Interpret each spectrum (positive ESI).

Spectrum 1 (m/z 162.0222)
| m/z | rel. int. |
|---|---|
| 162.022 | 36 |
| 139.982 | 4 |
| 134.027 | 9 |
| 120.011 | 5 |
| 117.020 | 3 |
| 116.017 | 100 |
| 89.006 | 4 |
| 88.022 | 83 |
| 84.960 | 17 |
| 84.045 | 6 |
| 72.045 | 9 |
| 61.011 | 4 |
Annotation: Composition C5H8NO3S+; not identified further. RT = 0.4 min.
Peak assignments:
72.045 C3H6NO+ loss of C2H2O2S
84.045 C4H6NO+ loss of CH2O2S
88.022 C3H6NS+ loss of C2H2O3
116.017 C4H6NOS+ loss of CH2O2
120.011 C3H6NO2S+ loss of C2H2O
134.027 C4H8NO2S+ loss of CO
162.022 C5H8NO3S+ (precursor)

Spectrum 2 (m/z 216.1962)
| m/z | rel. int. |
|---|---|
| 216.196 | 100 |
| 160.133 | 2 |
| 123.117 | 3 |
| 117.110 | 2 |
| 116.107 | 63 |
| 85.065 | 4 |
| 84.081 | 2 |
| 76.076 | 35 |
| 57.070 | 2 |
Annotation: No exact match. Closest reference: 4-Hydroxy-1-(2-hydroxyethyl)-2,2,6,6-tetramethylpiperidine, CC1(C)CC(O)CC(C)(C)N1CCO ([M+H]+ 202.1802), shifted by +14.0157 (+CH2). 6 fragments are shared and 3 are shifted. That gives C12H25NO2 ([M+H]+). The scaffold is a hypothesis. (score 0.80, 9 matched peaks). RT = 0.5 min.
Peak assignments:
57.070 C4H9+
76.076 C3H10NO+
84.081 C5H10N+
85.065 C5H9O+
116.107 C6H14NO+
123.117 C9H15+ loss of C3H11NO2
216.196 C12H26NO2+ (precursor)

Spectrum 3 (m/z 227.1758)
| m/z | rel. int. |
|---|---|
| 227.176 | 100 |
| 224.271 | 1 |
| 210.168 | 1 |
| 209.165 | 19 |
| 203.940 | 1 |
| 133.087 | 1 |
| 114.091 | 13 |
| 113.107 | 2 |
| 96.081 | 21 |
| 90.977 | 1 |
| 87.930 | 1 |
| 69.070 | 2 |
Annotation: Composition C12H23N2O2+; not identified further. RT = 0.9 min.
Peak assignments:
69.070 C5H9+
96.081 C6H10N+
113.107 C6H13N2+
114.091 C6H12NO+
209.165 C12H21N2O+ loss of H2O
227.176 C12H23N2O2+ (precursor)

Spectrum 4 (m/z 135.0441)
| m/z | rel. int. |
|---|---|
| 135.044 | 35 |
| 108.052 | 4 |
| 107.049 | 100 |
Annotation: Likely formula C8H6O2 ([M+H]+, ion C8H7O2+). RT = 0.9 min.
Peak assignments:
107.049 C7H7O+ loss of CO
135.044 C8H7O2+ (precursor)
Structure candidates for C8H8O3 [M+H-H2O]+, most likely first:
2',4'-dihydroxyacetophenone, CC(=O)c1ccc(O)cc1O (0.18)
other (0.82)

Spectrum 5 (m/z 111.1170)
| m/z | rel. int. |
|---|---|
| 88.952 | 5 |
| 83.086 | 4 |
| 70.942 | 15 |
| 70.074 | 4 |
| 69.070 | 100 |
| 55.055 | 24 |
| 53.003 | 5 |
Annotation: Composition C8H15+; not identified further. RT = 2.2 min.
Peak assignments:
55.055 C4H7+ loss of C4H8
69.070 C5H9+ loss of C3H6
83.086 C6H11+ loss of C2H4

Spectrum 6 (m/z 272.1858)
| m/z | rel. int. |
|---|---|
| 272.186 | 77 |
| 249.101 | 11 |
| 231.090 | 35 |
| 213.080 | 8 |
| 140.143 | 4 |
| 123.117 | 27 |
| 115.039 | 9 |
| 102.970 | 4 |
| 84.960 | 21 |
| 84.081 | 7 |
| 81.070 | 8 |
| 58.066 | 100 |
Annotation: Likely formula C14H25NO4 ([M+H]+, ion C14H26NO4+). Class: Fatty Acyls. RT = 2.3 min.
Peak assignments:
58.066 C3H8N+
81.070 C6H9+
84.081 C5H10N+
115.039 C5H7O3+
123.117 C9H15+
272.186 C14H26NO4+ (precursor)
Structure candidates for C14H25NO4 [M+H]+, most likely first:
CC1(C)CC(OC(=O)CCCC(=O)O)CC(C)(C)N1 (0.43)
COC(=O)CCC(=O)OC1CC(C)(C)NC(C)(C)C1 (0.24)
CC(CC(=O)OC1CC(C)(C)NC(C)(C)C1)C(=O)O (0.10)
other (0.23)

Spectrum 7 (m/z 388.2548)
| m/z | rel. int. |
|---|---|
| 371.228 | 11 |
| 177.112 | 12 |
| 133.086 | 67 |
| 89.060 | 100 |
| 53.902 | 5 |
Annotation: C16H34O9, seen as [M+NH4]+; assigned to Octaethylene glycol, OCCOCCOCCOCCOCCOCCOCCOCCO. RT = 2.5 min.
Peak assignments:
89.060 C4H9O2+
133.086 C6H13O3+
177.112 C8H17O4+
371.228 C16H35O9+ loss of NH3
Structure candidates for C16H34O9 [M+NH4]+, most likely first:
Octaethylene glycol, OCCOCCOCCOCCOCCOCCOCCOCCO (0.91)
other (0.09)

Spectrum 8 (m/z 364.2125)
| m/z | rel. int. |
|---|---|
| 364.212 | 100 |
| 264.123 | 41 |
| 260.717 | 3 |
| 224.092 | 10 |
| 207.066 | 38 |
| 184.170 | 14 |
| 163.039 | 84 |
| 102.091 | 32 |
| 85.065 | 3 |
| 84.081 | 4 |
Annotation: Ion formula probably C20H30NO5+. RT = 2.6 min.
Peak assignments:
84.081 C5H10N+
102.091 C5H12NO+
163.039 C9H7O3+
184.170 C11H22NO+
207.066 C11H11O4+
224.092 C11H14NO4+
264.123 C14H18NO4+
364.212 C20H30NO5+ (precursor)

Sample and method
MS platform: Q Exactive
This injection: material: Sigma chemical standard mixture; run type: standard; method: C18 reversed-phase UHPLC, Q Exactive, LC-MS/MS
Project: ONR - Primary - Standards
